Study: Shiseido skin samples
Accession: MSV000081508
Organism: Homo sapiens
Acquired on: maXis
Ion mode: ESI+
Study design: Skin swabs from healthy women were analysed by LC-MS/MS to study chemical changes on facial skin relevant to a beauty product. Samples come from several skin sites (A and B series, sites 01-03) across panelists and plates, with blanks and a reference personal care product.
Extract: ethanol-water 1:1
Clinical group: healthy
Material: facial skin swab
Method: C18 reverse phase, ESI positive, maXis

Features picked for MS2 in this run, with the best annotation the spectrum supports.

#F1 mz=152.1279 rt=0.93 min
Vs (70-100%) at m/z 135.101 [C6H15O3+ loss of NH3].
S (30-70%) at m/z 117.091 [C6H13O2+ loss of H2O + NH3].
M (10-30%) at m/z 141.050.
W (0-10%) at m/z 135.075.
Call: Ion C6H18NO3+, likely [M+NH4]+ of C6H14O3; structure open. Class: Organooxygen compounds. Confidence 0.96.
Structure candidates for C6H14O3 [M+NH4]+, most likely first: 2-(2-Ethoxyethoxy)ethanol, CCOCCOCCO (27%) | 1,1'-oxydi-2-propanol, CC(O)COCC(C)O (6%) | 3-(3-hydroxypropoxy)propan-1-ol, OCCCOCCCO (5%) | something else (62%)

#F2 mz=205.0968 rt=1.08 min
Vs (70-100%) at m/z 188.070 [C11H10NO2+ loss of NH3].
M (10-30%) at m/z 146.059 [C9H8NO+ loss of C2H5NO]	189.072	205.096 [C11H13N2O2+ (precursor)].
W (0-10%) at m/z 118.066 [C8H8N+ loss of C3H5NO2]	158.980	159.086	181.961.
Call: [M+H]+ of Tryptophan (C11H12N2O2); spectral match. c1[nH]c2ccccc2c1CC(N)C(=O)O Ambiguous: O=C(O)CNCc1c[nH]c2ccccc12 fits too. Class: Organoheterocyclic compounds / Indoles and derivatives.

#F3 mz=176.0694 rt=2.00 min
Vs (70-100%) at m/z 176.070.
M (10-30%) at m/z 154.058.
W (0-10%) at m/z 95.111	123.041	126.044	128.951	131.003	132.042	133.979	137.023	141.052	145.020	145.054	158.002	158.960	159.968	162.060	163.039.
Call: No confident match or formula.

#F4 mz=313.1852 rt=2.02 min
Vs (70-100%) at m/z 313.185 [C13H29O8+ (precursor)].
S (30-70%) at m/z 133.086 [C6H13O3+ loss of C7H16O5]	145.087 [C7H13O3+ loss of C6H16O5].
M (10-30%) at m/z 89.060 [C4H9O2+]	101.060 [C5H9O2+]	151.098 [C6H15O4+ loss of C7H14O4]	189.110.
W (0-10%) at m/z 85.065 [C5H9O+]	107.068	149.057	151.134	163.094	190.121	207.124 [C9H19O5+ loss of C4H10O3]	213.882	269.156	276.910	294.918.
Call: Ion C13H29O8+, likely [M+H]+ of C13H28O8; structure open. Class: Glycerolipids. Confidence 0.96.
Structure candidates for C13H28O8 [M+H]+, most likely first: OCCOCCOCCOCC(O)COCCOCCO (in silico) (10%) | pentaerythritol ethoxylate (3/4 EO/OH), OCCOCC(COCCO)(COCCO)COCCO (6%) | OCCOCCOCCOCCOCC(O)COCCO (in silico) (3%) | something else (81%)

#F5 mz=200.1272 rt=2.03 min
Vs (70-100%) at m/z 154.122 [C9H16NO+ loss of CH2O2]	200.128 [C10H18NO3+ (precursor)].
S (30-70%) at m/z 95.086 [C7H11+ loss of C3H7NO3]	112.111 [C7H14N+ loss of C3H4O3].
M (10-30%) at m/z 116.972	139.962	146.959	176.976	181.088	181.990.
W (0-10%) at m/z 125.008.
Call: Ion C10H18NO3+, likely [M+H]+ of C10H17NO3; structure open. Class: Carboxylic acids and derivatives. Confidence 0.93.
Structure candidates for C10H17NO3 [M+H]+, most likely first: 1-acetamido-4-methylcyclohexane-1-carboxylic acid, CC(=O)NC1(C(=O)O)CCC(C)CC1 (20%) | something else (80%)

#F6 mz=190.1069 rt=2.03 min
Vs (70-100%) at m/z 144.102 [C7H14NO2+ loss of CH2O2].
S (30-70%) at m/z 190.107 [C8H16NO4+ (precursor)].
M (10-30%) at m/z 144.071.
W (0-10%) at m/z 84.966	154.948	167.001	172.099	185.976.
Call: The ion is C8H16NO4+. Class: Carboxylic acids and derivatives. Confidence 0.97.

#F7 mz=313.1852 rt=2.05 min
Vs (70-100%) at m/z 313.185 [C13H29O8+ (precursor)].
M (10-30%) at m/z 89.060 [C4H9O2+]	101.061 [C5H9O2+]	133.086 [C6H13O3+ loss of C7H16O5]	145.086 [C7H13O3+ loss of C6H16O5]	189.113.
W (0-10%) at m/z 87.043 [C4H7O2+]	107.072 [C4H11O3+]	133.113	134.092	151.130	152.103	177.110 [C8H17O4+ loss of C5H12O4]	178.116	193.093	207.120 [C9H19O5+ loss of C4H10O3]	228.893	269.162 [C11H25O7+ loss of C2H4O].
Call: Ion C13H29O8+, likely [M+H]+ of C13H28O8; structure open. Class: Glycerolipids. Confidence 0.95.
Structure candidates for C13H28O8 [M+H]+, most likely first: OCCOCCOCCOCC(O)COCCOCCO (in silico) (10%) | pentaerythritol ethoxylate (3/4 EO/OH), OCCOCC(COCCO)(COCCO)COCCO (6%) | OCCOCCOCCOCCOCC(O)COCCO (in silico) (3%) | something else (81%)

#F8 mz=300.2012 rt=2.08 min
Vs (70-100%) at m/z 283.174 [C12H27O7+ loss of NH3].
M (10-30%) at m/z 177.112	284.182.
W (0-10%) at m/z 89.062	134.087	158.997	183.127	195.128	196.137	205.889	239.153	254.046	267.930	274.090	281.044	283.127	285.174	300.203 [C12H30NO7+ (precursor)].
Call: The ion is C12H30NO7+. This ion alone may not settle the call. Confidence 0.92.

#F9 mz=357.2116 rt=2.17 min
Vs (70-100%) at m/z 357.212 [C15H33O9+ (precursor)].
M (10-30%) at m/z 89.060 [C4H9O2+]	101.060 [C5H9O2+]	133.086 [C6H13O3+]	145.088 [C7H13O3+]	177.112 [C8H17O4+ loss of C7H16O5]	207.119.
W (0-10%) at m/z 151.095 [C6H15O4+]	163.099	189.113 [C9H17O4+ loss of C6H16O5]	195.121 [C8H19O5+ loss of C7H14O4]	239.146	251.153	254.870	269.166	295.171	313.189 [C13H29O8+ loss of C2H4O]	331.212.
Call: Ion C15H33O9+, likely [M+H]+ of C15H32O9; structure open. Confidence 0.96.
Structure candidates for C15H32O9 [M+H]+, most likely first: 1,3-bis[2-[2-(2-hydroxyethoxy)ethoxy]ethoxy]propan-2-ol, OCCOCCOCCOCC(O)COCCOCCOCCO (8%) | OCCOCCOCC(COCCOCCO)OCCOCCO (8%) | OCCOCCOCCOCCOCCOCCOCC(O)CO (4%) | something else (80%)

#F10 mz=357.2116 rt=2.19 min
Vs (70-100%) at m/z 357.211.
S (30-70%) at m/z 133.086 [C6H13O3+].
M (10-30%) at m/z 89.060 [C4H9O2+]	101.060 [C5H9O2+]	145.087 [C7H13O3+]	177.112 [C8H17O4+ loss of C7H16O5]	189.111 [C9H17O4+ loss of C6H16O5]	195.122 [C8H19O5+ loss of C7H14O4]	207.125 [C9H19O5+ loss of C6H14O4].
W (0-10%) at m/z 102.063	107.071 [C4H11O3+]	146.089	151.098 [C6H15O4+]	163.097 [C7H15O4+ loss of C8H18O5]	251.150 [C11H23O6+ loss of C4H10O3]	269.162 [C11H25O7+ loss of C4H8O2]	295.169	313.192.
Call: Ion C15H33O9+, likely [M+H]+ of C15H32O9; structure open. Class: Glycerolipids. Confidence 0.94.
Structure candidates for C15H32O9 [M+H]+, most likely first: 1,3-bis[2-[2-(2-hydroxyethoxy)ethoxy]ethoxy]propan-2-ol, OCCOCCOCCOCC(O)COCCOCCOCCO (10%) | OCCOCCOCCOCCOCC(O)COCCOCCO (in silico) (7%) | something else (83%)

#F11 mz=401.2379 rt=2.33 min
Vs (70-100%) at m/z 401.239 [C17H37O10+ (precursor)].
M (10-30%) at m/z 133.086 [C6H13O3+]	145.087 [C7H13O3+]	177.112 [C8H17O4+]	189.112 [C9H17O4+]	195.122 [C8H19O5+]	313.185 [C13H29O8+ loss of C4H8O2].
W (0-10%) at m/z 89.059 [C4H9O2+]	99.043 [C5H7O2+]	101.060 [C5H9O2+]	119.073	163.097 [C7H15O4+]	207.146	233.141	239.147 [C10H23O6+ loss of C7H14O4]	251.151 [C11H23O6+ loss of C6H14O4]	252.151	357.219.
Call: Ion C17H37O10+, likely [M+H]+ of C17H36O10; structure open. Confidence 0.95.

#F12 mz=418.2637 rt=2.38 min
Vs (70-100%) at m/z 401.238 [C17H37O10+ loss of NH3].
M (10-30%) at m/z 133.085 [C6H13O3+]	402.241.
W (0-10%) at m/z 89.060 [C4H9O2+]	101.058	145.085	177.112 [C8H17O4+]	195.121 [C8H19O5+]	207.122	239.147	295.176	357.216	400.176	403.240	418.267 [C17H40NO10+ (precursor)].
Call: The ion is C17H40NO10+. This ion alone may not settle the call. Confidence 0.91.

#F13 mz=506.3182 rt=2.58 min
Vs (70-100%) at m/z 489.290 [C21H45O12+ loss of NH3].
S (30-70%) at m/z 506.317 [C21H48NO12+ (precursor)].
M (10-30%) at m/z 133.084 [C6H13O3+]	490.296.
W (0-10%) at m/z 89.061	145.092	177.118	189.114	230.136	233.138	251.149	401.235	437.242	491.299	499.701.
Call: Ion C21H48NO12+, likely [M+NH4]+ of C21H44O12; structure open. Class: Glycerolipids. Confidence 0.93.
Structure candidates for C21H44O12 [M+NH4]+, most likely first: OCCOCCOCCOCCOCCOCC(O)COCCOCCOCCOCCO (in silico) (6%) | OCCOCCOCCOCCOCCOCCOCC(O)COCCOCCOCCO (in silico) (5%) | something else (89%)

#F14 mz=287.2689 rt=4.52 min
Vs (70-100%) at m/z 226.217 [C14H28NO+ loss of C2H7NO]	287.269 [C16H35N2O2+ (precursor)].
W (0-10%) at m/z 227.219	270.240 [C16H32NO2+ loss of NH3]	271.245.
Call: Ion C16H35N2O2+, likely [M+H]+ of C16H34N2O2; structure open. Confidence 0.99.
Structure candidates for C16H34N2O2 [M+H]+, most likely first: N-[2-(2-hydroxyethylamino)ethyl]dodecanamide, CCCCCCCCCCCC(=O)NCCNCCO (47%) | N-(2-aminoethyl)-N-(2-hydroxyethyl)dodecanamide, CCCCCCCCCCCC(=O)N(CCN)CCO (5%) | something else (48%)

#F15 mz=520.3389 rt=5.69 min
Vs (70-100%) at m/z 184.073 [C5H15NO4P+]	520.340 [C26H51NO7P+ (precursor)].
S (30-70%) at m/z 104.106 [C5H14NO+].
M (10-30%) at m/z 498.489	507.496	508.010.
W (0-10%) at m/z 102.088	177.116	185.074	236.177	268.167 [C11H27NO4P+]	270.923	397.984	416.352	453.937	502.328 [C26H49NO6P+ loss of H2O]	504.116	509.778.
Call: lysophosphatidylcholine; LPC 18:2; C26H50NO7P; [M+H]+.

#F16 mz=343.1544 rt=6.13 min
Vs (70-100%) at m/z 163.075 [C10H11O2+ loss of C10H12O3].
S (30-70%) at m/z 105.034 [C7H5O+]	341.351.
M (10-30%) at m/z 164.080	296.298.
W (0-10%) at m/z 81.033	106.036	163.105	297.296	297.330	299.186.
Call: Di(propylene glycol) dibenzoate, CC(COCC(C)OC(=O)c1ccccc1)OC(=O)c1ccccc1 or a close isomer (C20H22O5, [M+H]+). Class: Benzene and substituted derivatives. Confidence 0.91.
Structure candidates for C20H22O5 [M+H]+, most likely first: Di(propylene glycol) dibenzoate, CC(COCC(C)OC(=O)c1ccccc1)OC(=O)c1ccccc1 (44%) | 2-(2-benzoyloxypropoxy)propyl benzoate, CC(COC(=O)c1ccccc1)OCC(C)OC(=O)c1ccccc1 (17%) | 2-(1-benzoyloxypropan-2-yloxy)propyl benzoate, CC(COC(=O)c1ccccc1)OC(C)COC(=O)c1ccccc1 (10%) | 3-(3-benzoyloxypropoxy)propyl benzoate, O=C(OCCCOCCCOC(=O)c1ccccc1)c1ccccc1 (7%) | something else (22%)

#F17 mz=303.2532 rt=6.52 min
Vs (70-100%) at m/z 211.206 [C14H27O+ loss of C3H8O3]	285.243 [C17H33O3+ loss of H2O].
M (10-30%) at m/z 95.085 [C7H11+]	212.208	286.244.
W (0-10%) at m/z 97.108	109.102 [C8H13+ loss of C9H22O4]	112.124	117.089	123.116 [C9H15+ loss of C8H20O4]	150.135	151.148	213.036	229.220	247.205	247.230 [C14H31O3+ loss of C3H4O]	256.228	301.166.
Call: [M+H]+ of C17H34O4. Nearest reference: MG 14:0; the fit is partial. The spectrum gives chain length, not branching or attachment site. Class: monoacylglycerol.

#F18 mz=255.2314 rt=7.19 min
Vs (70-100%) at m/z 237.222 [C16H29O+ loss of H2O].
S (30-70%) at m/z 219.209 [C16H27+ loss of 2 H2O].
M (10-30%) at m/z 97.102 [C7H13+ loss of C9H18O2]	111.117 [C8H15+ loss of C8H16O2]	121.100 [C9H13+ loss of C7H18O2]	129.090 [C7H13O2+ loss of C9H18]	139.112 [C9H15O+ loss of C7H16O]	143.111	149.132	157.122 [C9H17O2+ loss of C7H14]	163.148	171.137 [C10H19O2+ loss of C6H12]	171.171	181.160 [C12H21O+ loss of C4H10O]	185.154 [C11H21O2+ loss of C5H10]	199.169 [C12H23O2+ loss of C4H8]	220.213	255.231 [C16H31O2+ (precursor)].
Call: The ion is C16H31O2+. Confidence 1.00.

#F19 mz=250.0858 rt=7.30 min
Vs (70-100%) at m/z 232.076 [C16H10NO+ loss of H2O]	250.087 [C16H12NO2+ (precursor)].
M (10-30%) at m/z 204.081 [C15H10N+ loss of CH2O2]	233.080.
W (0-10%) at m/z 105.032 [C7H5O+ loss of C9H7NO]	132.044	141.049	152.060	176.068	177.064	178.078	179.084	182.095	203.075	206.092	223.033	232.747	233.140.
Call: The ion is C16H12NO2+. Possibly formed in the source. Confidence 1.00.

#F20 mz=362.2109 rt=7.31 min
Vs (70-100%) at m/z 232.075 [C16H10NO+ (piece *C(=O)C(C#N)=C(c1ccccc1)c1ccccc1)]	250.087 [C16H12NO2+ (piece *OC(=O)C(C#N)=C(c1ccccc1)c1ccccc1)].
M (10-30%) at m/z 204.082 [C15H10N+ (piece *C(C#N)=C(c1ccccc1)c1ccccc1)]	233.078	251.088.
W (0-10%) at m/z 105.034	167.070	175.059	177.069 [C14H9+ loss of C10H19NO2]	189.073	203.070	205.081	206.095 [C15H12N+ (piece *C(C#N)=C(c1ccccc1)c1ccccc1)]	207.096	219.053	234.079	252.092	283.267.
Call: Best structure, with high confidence: Octocrylene, CCCCC(CC)COC(=O)C(C#N)=C(c1ccccc1)c1ccccc1 (C24H27NO2, [M+H]+). Class: Benzene and substituted derivatives. Confidence 0.92.
Structure candidates for C24H27NO2 [M+H]+, most likely first: Octocrylene, CCCCC(CC)COC(=O)C(C#N)=C(c1ccccc1)c1ccccc1 (92%) | something else (8%)

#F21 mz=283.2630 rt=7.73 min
Vs (70-100%) at m/z 265.253 [C18H33O+ loss of H2O].
S (30-70%) at m/z 247.241 [C18H31+ loss of 2 H2O]	283.262 [C18H35O2+ (precursor)].
M (10-30%) at m/z 109.098	111.080 [C7H11O+ loss of C11H24O]	111.118 [C8H15+ loss of C10H20O2]	121.101 [C9H13+ loss of C9H22O2]	135.118 [C10H15+ loss of C8H20O2]	149.131 [C11H17+ loss of C7H18O2]	167.141 [C11H19O+ loss of C7H16O]	171.137 [C10H19O2+ loss of C8H16]	177.164	181.160 [C12H21O+ loss of C6H14O]	185.154 [C11H21O2+ loss of C7H14]	191.178	195.178	199.172	209.187.
Call: The ion is C18H35O2+. Confidence 1.00.

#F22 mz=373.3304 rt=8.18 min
Vs (70-100%) at m/z 297.280 [C19H37O2+ loss of C3H8O2].
M (10-30%) at m/z 109.104	117.091 [C6H13O2+]	209.081	239.239 [C16H31O+ loss of C6H14O3]	371.334.
W (0-10%) at m/z 298.276	355.827.
Call: Ion C22H45O4+, likely [M+H]+ of C22H44O4; structure open. Class: Fatty Acyls. Confidence 0.97.
Structure candidates for C22H44O4 [M+H]+, most likely first: 2-(2-hydroxypropoxy)propyl hexadecanoate, CCCCCCCCCCCCCCCC(=O)OCC(C)OCC(C)O (22%) | CCCCCCCCCCCCCCCC(=O)OCCCOCCCO (in silico) (4%) | something else (74%)
